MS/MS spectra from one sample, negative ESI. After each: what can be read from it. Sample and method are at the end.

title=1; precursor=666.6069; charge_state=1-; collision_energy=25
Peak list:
    114.855 [21]
    237.224 [50] (C16H29O-)
    263.240 [53]
    321.318 [52] (C22H41O-)
    338.344 [42] (C22H44NO-)
    339.330 [37]
    364.359 [178] (C24H46NO-)
    380.355 [38]
    588.582 [20]
    590.587 [67]
    620.601 [999] (C40H78NO3- (loss of CH2O2))
-> Ion formula C41H80NO5-; adduct and structure open. Estimated probability 1.00. RT 14.1 min.

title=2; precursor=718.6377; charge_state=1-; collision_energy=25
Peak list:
    217.821 [44]
    235.204 [70]
    255.234 [51] (C16H31O2-)
    261.221 [53]
    287.194 [41]
    390.373 [59]
    418.406 [208] (C28H52NO-)
    642.624 [57]
    672.633 [999] (C44H82NO3- (loss of CH2O2))
    698.355 [47]
-> Ion formula C45H84NO5-; adduct and structure open. Estimated probability 0.99. RT 14.2 min.

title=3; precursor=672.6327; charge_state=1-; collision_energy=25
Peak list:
    235.207 [171] (C16H27O-)
    253.217 [53]
    261.224 [123] (C18H29O-)
    375.365 [86] (C26H47O-)
    390.375 [95] (C26H48NO-)
    392.393 [104]
    393.376 [95] (C26H49O2-)
    416.393 [102]
    418.407 [461] (C28H52NO-)
    434.404 [54]
    553.575 [45]
    602.023 [55]
    640.605 [127] (C43H78NO2- (loss of CH4O))
    642.623 [108] (C43H80NO2- (loss of CH2O))
    672.632 [999] (C44H82NO3- (precursor))
-> Ion formula C44H82NO3-; adduct and structure open. Estimated probability 0.99. May be an in-source fragment of scan 2. RT 14.2 min.

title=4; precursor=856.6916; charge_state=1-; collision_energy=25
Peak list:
    85.029 [48]
    89.024 [630]
    101.024 [406]
    113.024 [230] (C5H5O3-)
    119.034 [390]
    131.034 [42] (C5H7O4-)
    143.035 [75] (C6H7O4-)
    149.045 [43]
    161.045 [97]
    179.056 [178] (C6H11O6-)
    263.238 [44]
    367.359 [68] (C24H47O2-)
    392.393 [78]
    408.388 [38]
    600.605 [31]
    618.622 [33]
    648.633 [999] (C42H82NO3-)
    810.687 [885] (C48H92NO8- (loss of CH2O2))
-> Ion formula C49H94NO10-; adduct and structure open. Estimated probability 0.99. RT 14.2 min.

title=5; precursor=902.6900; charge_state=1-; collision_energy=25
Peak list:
    89.023 [125]
    230.998 [88]
    253.218 [149] (C16H29O2-)
    255.235 [357]
    267.235 [542] (C17H31O2-)
    281.250 [999] (C18H33O2-)
    301.933 [345]
    353.346 [224]
    365.343 [110] (C24H45O2-)
    367.362 [168]
    379.361 [162]
    842.667 [751] (C48H93NO8P- (loss of C2H4O2))
-> PC 16:0_25:1, C49H96NO8P, [M+HCOO]-; phosphatidylcholine by its class-specific fragments. RT 14.3 min.

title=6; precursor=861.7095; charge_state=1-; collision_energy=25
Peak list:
    78.958 [65]
    168.043 [205] (C4H11NO4P-)
    801.688 [999] (C46H94N2O6P- (loss of C2H4O2))
-> [M+HCOO]- of SM 42:0;O2, C47H97N2O6P. Estimated probability 1.00. RT 14.3 min.

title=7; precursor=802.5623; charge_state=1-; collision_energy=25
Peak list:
    78.958 [381] (O3P-)
    122.984 [61]
    168.043 [999] (C4H11NO4P-)
    169.047 [120]
    217.816 [96]
    243.217 [66]
    253.217 [392] (C16H29O2-)
    254.221 [87]
    271.751 [76]
    279.234 [148] (C18H31O2-)
    281.250 [327] (C18H33O2-)
    282.254 [74]
    611.629 [62]
    670.039 [70]
    732.175 [71]
    742.540 [105] (C41H77NO8P- (loss of C2H4O2))
-> Likely formula C42H80NO8P ([M+HCOO]-, ion C43H81NO10P-). Estimated probability 0.91. RT 14.3 min.

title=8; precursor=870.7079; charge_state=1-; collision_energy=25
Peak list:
    85.029 [40]
    87.008 [35]
    89.024 [687]
    101.024 [517]
    113.024 [271]
    119.034 [406]
    131.035 [52] (C5H7O4-)
    143.035 [72] (C6H7O4-)
    149.046 [34]
    161.046 [81] (C6H9O5-)
    179.056 [174] (C6H11O6-)
    263.238 [32]
    380.391 [40]
    381.374 [72]
    406.409 [100]
    644.638 [43] (C43H82NO2-)
    662.649 [965] (C43H84NO3-)
    824.702 [999] (C49H94NO8- (loss of CH2O2))
-> Ion formula C50H96NO10-; adduct and structure open. Estimated probability 0.99. RT 14.5 min.

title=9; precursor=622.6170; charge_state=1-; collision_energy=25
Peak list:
    117.019 [14]
    155.142 [19]
    173.965 [17]
    239.239 [76] (C16H31O-)
    266.247 [16]
    300.292 [34] (C18H38NO2-)
    321.317 [102] (C22H41O-)
    335.814 [18]
    338.346 [25]
    339.329 [101] (C22H43O2-)
    364.360 [436] (C24H46NO-)
    364.413 [21]
    380.356 [79]
    392.394 [17]
    574.595 [102] (C39H76NO- (loss of CH4O2))
    590.591 [145] (C39H76NO2- (loss of CH4O))
    622.617 [999] (C40H80NO3- (precursor))
-> Ion formula C40H80NO3-; adduct and structure open. Estimated probability 1.00. RT 14.5 min.

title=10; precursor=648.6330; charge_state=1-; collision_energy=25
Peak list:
    215.105 [20]
    239.239 [62] (C16H31O-)
    255.236 [8]
    266.250 [12]
    300.292 [33] (C18H38NO2-)
    320.808 [9]
    347.333 [84] (C24H43O-)
    347.841 [9]
    364.359 [30] (C24H46NO-)
    365.343 [84] (C24H45O2-)
    390.376 [415] (C26H48NO-)
    392.392 [11]
    393.395 [10]
    394.400 [11]
    406.371 [75] (C26H48NO2-)
    600.612 [92] (C41H78NO- (loss of CH4O2))
    616.606 [99] (C41H78NO2- (loss of CH4O))
    648.632 [999] (C42H82NO3- (precursor))
-> Ion formula C42H82NO3-; adduct and structure open. Estimated probability 1.00. RT 14.5 min.

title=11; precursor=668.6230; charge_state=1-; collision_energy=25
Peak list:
    321.318 [27]
    339.329 [27]
    364.360 [132] (C24H46NO-)
    380.355 [30]
    574.602 [28]
    590.593 [46]
    622.617 [999] (C40H80NO3- (loss of CH2O2))
-> Ion formula C41H82NO5-; adduct and structure open. Class: Sphingolipids. Estimated probability 1.00. RT 14.5 min.

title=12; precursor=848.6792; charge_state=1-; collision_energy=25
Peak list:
    215.879 [31]
    255.234 [999] (C16H31O2-)
    339.330 [27]
    532.411 [23]
    550.428 [59]
    650.647 [20]
    788.656 [418] (C45H91NO7P- (loss of C2H4O2))
    848.673 [101] (C47H95NO9P- (precursor))
-> Likely formula C46H94NO7P ([M+HCOO]-, ion C47H95NO9P-). Class: Glycerophospholipids. Estimated probability 0.99. RT 14.5 min.

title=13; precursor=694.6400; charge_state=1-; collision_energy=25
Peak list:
    102.995 [24]
    149.919 [30]
    365.344 [33]
    390.376 [114] (C26H48NO-)
    403.982 [27]
    447.806 [27]
    629.954 [32]
    648.631 [999] (C42H82NO3- (loss of CH2O2))
-> Ion formula C43H84NO5-; adduct and structure open. Estimated probability 1.00. RT 14.5 min.

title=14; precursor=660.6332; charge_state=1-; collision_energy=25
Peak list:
    237.223 [163] (C16H29O-)
    251.239 [32] (C17H31O-)
    261.223 [20] (C18H29O-)
    263.240 [139]
    266.251 [20] (C17H32NO-)
    277.256 [33]
    347.333 [26] (C24H43O-)
    361.350 [94]
    378.376 [108] (C25H48NO-)
    379.360 [90] (C25H47O2-)
    390.376 [116] (C26H48NO-)
    404.392 [473] (C27H50NO-)
    406.406 [54] (C27H52NO-)
    420.386 [89] (C27H50NO2-)
    612.609 [50]
    628.605 [79] (C42H78NO2- (loss of CH4O))
    630.619 [164]
    660.633 [999] (C43H82NO3- (precursor))
-> Ion formula C43H82NO3-; adduct and structure open. Estimated probability 0.99. RT 14.5 min.

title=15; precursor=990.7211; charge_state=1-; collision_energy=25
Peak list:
    127.998 [140]
    174.956 [340]
    185.215 [146]
    283.245 [510] (C21H31-)
    327.232 [999] (C15H36O5P-)
    395.391 [507] (C26H51O2-)
    441.695 [145]
    451.975 [152]
    620.466 [208] (C37H64O7-•)
    930.702 [467]
-> [M+HCOO]- of PC 48:6, C56H100NO8P. Estimated probability 0.90. RT 14.5 min.

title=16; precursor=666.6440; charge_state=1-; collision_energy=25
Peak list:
    255.234 [91] (C16H31O2-)
    258.932 [22]
    267.234 [431] (C17H31O2-)
    279.235 [26]
    366.376 [142] (C24H48NO-)
    367.360 [291] (C24H47O2-)
    392.391 [65] (C26H50NO-)
    408.386 [108] (C26H50NO2-)
    410.402 [544] (C26H52NO2-)
    422.402 [514] (C27H52NO2-)
    620.603 [39]
    630.618 [122]
    634.612 [32]
    666.643 [999] (C42H84NO4- (precursor))
-> Ion formula C42H84NO4-; adduct and structure open. Estimated probability 0.99. RT 14.6 min.

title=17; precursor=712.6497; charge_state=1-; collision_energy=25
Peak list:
    89.024 [27]
    255.235 [32]
    267.234 [193] (C17H31O2-)
    304.916 [57]
    366.377 [52]
    367.360 [141] (C24H47O2-)
    392.392 [35]
    408.388 [30]
    410.402 [235] (C26H52NO2-)
    422.402 [247] (C27H52NO2-)
    630.624 [53]
    634.620 [35]
    648.638 [21]
    666.644 [999] (C42H84NO4- (loss of CH2O2))
-> Ion formula C43H86NO6-; adduct and structure open. Estimated probability 1.00. RT 14.6 min.

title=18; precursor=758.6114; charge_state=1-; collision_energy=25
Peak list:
    94.938 [28]
    255.234 [999] (C16H31O2-)
    281.249 [67] (C18H33O2-)
    283.264 [49]
    311.296 [198] (C20H39O2-)
    339.328 [45] (C22H43O2-)
    340.300 [30]
    502.365 [34]
    520.378 [74] (C27H55NO6P-)
    554.753 [29]
    758.613 [262] (C43H85NO7P- (precursor))
-> Likely formula C43H86NO7P ([M-H]-, ion C43H85NO7P-). Estimated probability 0.92. RT 14.6 min.

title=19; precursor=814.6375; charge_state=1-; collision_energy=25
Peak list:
    78.958 [36]
    140.011 [22]
    168.042 [38]
    253.218 [29]
    267.234 [269] (C17H31O2-)
    281.250 [999] (C18H33O2-)
    295.265 [24]
    353.343 [106] (C23H45O2-)
    365.346 [21]
    367.359 [89] (C24H47O2-)
    550.419 [39]
    652.658 [25]
-> Level 3: PE 41:1 | C46H90NO8P | [M-H]-. RT 14.6 min.

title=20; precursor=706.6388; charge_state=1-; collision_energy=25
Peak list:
    105.038 [33]
    207.964 [30]
    215.100 [45]
    237.223 [43] (C16H29O-)
    263.239 [41] (C18H31O-)
    361.351 [31]
    378.371 [34]
    404.392 [112] (C27H50NO-)
    406.411 [36]
    515.691 [31]
    628.605 [54] (C42H78NO2- (loss of C2H6O3))
    630.622 [37]
    660.633 [999] (C43H82NO3- (loss of CH2O2))
-> Ion formula C44H84NO5-; adduct and structure open. Class: Sphingolipids. Estimated probability 1.00. RT 14.6 min.

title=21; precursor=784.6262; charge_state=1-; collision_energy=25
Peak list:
    281.250 [999] (C18H33O2-)
    309.281 [122] (C20H37O2-)
    337.312 [629] (C22H41O2-)
    365.344 [140] (C24H45O2-)
    446.306 [29]
    464.318 [43]
    502.372 [30]
    520.380 [63] (C27H55NO6P-)
    784.626 [306] (C45H87NO7P- (precursor))
-> Likely formula C45H88NO7P ([M-H]-, ion C45H87NO7P-). Estimated probability 0.95. RT 14.6 min.

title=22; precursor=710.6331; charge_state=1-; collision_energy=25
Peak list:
    75.008 [204]
    321.280 [47] (C21H37O2-)
    352.303 [56] (C25H38N-)
    408.392 [53]
    664.627 [999] (C42H82NO4- (loss of CH2O2))
-> Ion formula C43H84NO6-; adduct and structure open. Estimated probability 0.99. RT 14.6 min.

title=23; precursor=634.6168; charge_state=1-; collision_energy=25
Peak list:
    223.207 [68] (C15H27O-)
    237.223 [108] (C16H29O-)
    249.223 [60] (C17H29O-)
    263.239 [99] (C18H31O-)
    335.333 [77] (C23H43O-)
    349.349 [45] (C24H45O-)
    352.360 [85] (C23H46NO-)
    353.344 [64] (C23H45O2-)
    366.375 [51] (C24H48NO-)
    367.360 [34] (C24H47O2-)
    378.376 [357] (C25H48NO-)
    392.391 [208] (C26H50NO-)
    394.370 [69] (C25H48NO2-)
    408.386 [42] (C26H50NO2-)
    586.595 [57] (C40H76NO- (loss of CH4O2))
    602.590 [90] (C40H76NO2- (loss of CH4O))
    604.606 [164] (C40H78NO2- (loss of CH2O))
    634.617 [999] (C41H80NO3- (precursor))
-> Ion formula C41H80NO3-; adduct and structure open. Estimated probability 1.00. RT 14.7 min.

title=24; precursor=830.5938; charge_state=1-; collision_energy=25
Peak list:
    168.042 [57]
    255.234 [999] (C16H31O2-)
    255.262 [76]
    281.249 [847] (C18H33O2-)
    301.947 [136]
    367.360 [473] (C24H47O2-)
    393.486 [50]
    455.912 [51]
    506.325 [64] (C25H49NO7P-)
    575.988 [53]
    770.574 [239] (C43H81NO8P- (loss of C2H4O2))
-> Level 3: PC 18:1_18:1 | C44H84NO8P | [M+HCOO]-. RT 14.7 min.

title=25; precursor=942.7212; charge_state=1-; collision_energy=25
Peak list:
    112.985 [41]
    168.043 [28]
    253.218 [38]
    281.250 [999] (C18H33O2-)
    393.375 [357] (C26H49O2-)
    618.453 [34]
    882.699 [363] (C51H97NO8P- (loss of C2H4O2))
-> PC 18:1_26:1, C52H100NO8P, [M+HCOO]-; phosphatidylcholine by its class-specific fragments. RT 14.8 min.

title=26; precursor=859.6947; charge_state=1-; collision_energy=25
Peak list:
    78.958 [44]
    168.043 [202] (C4H11NO4P-)
    281.249 [38]
    282.253 [62]
    283.255 [28]
    368.362 [24]
    676.152 [23]
    799.672 [999] (C46H92N2O6P- (loss of C2H4O2))
-> SM 42:1;O2, C47H95N2O6P, [M+HCOO]-; sphingomyelin by its class-specific fragments. RT 14.8 min.

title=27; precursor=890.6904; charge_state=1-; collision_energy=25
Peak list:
    91.895 [25]
    102.939 [24]
    105.035 [26]
    168.043 [66] (C4H11NO4P-)
    227.203 [136] (C14H27O2-)
    255.234 [999] (C16H31O2-)
    367.359 [423] (C24H47O2-)
    395.392 [50]
    537.047 [31]
    828.686 [30]
    829.705 [35]
    830.685 [511]
-> Ion formula C49H97NO10P-; adduct and structure open. Class: Glycerophospholipids. Estimated probability 0.98. RT 14.8 min.

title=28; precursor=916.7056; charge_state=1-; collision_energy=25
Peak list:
    168.043 [22]
    253.218 [80] (C16H29O2-)
    255.233 [23]
    281.250 [999] (C18H33O2-)
    367.359 [293] (C24H47O2-)
    395.390 [25]
    592.436 [37]
    856.683 [374] (C49H95NO8P- (loss of C2H4O2))
-> PC 18:1_24:0, C50H98NO8P, [M+HCOO]-; phosphatidylcholine by its class-specific fragments. RT 14.8 min.

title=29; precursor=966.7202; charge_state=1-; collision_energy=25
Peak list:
    93.895 [101]
    94.925 [125]
    112.985 [241]
    116.923 [98]
    173.071 [109]
    217.891 [130]
    303.234 [999] (C20H31O2-)
    339.297 [127]
    395.390 [397] (C26H51O2-)
    788.286 [115]
    906.702 [339] (C53H97NO8P- (loss of C2H4O2))
-> PC 20:4_26:0, C54H100NO8P, [M+HCOO]-; phosphatidylcholine by its class-specific fragments. RT 14.8 min.

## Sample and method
Organism: Homo sapiens
Instrument: ABI Sciex 6600 TripleTOF
Sample: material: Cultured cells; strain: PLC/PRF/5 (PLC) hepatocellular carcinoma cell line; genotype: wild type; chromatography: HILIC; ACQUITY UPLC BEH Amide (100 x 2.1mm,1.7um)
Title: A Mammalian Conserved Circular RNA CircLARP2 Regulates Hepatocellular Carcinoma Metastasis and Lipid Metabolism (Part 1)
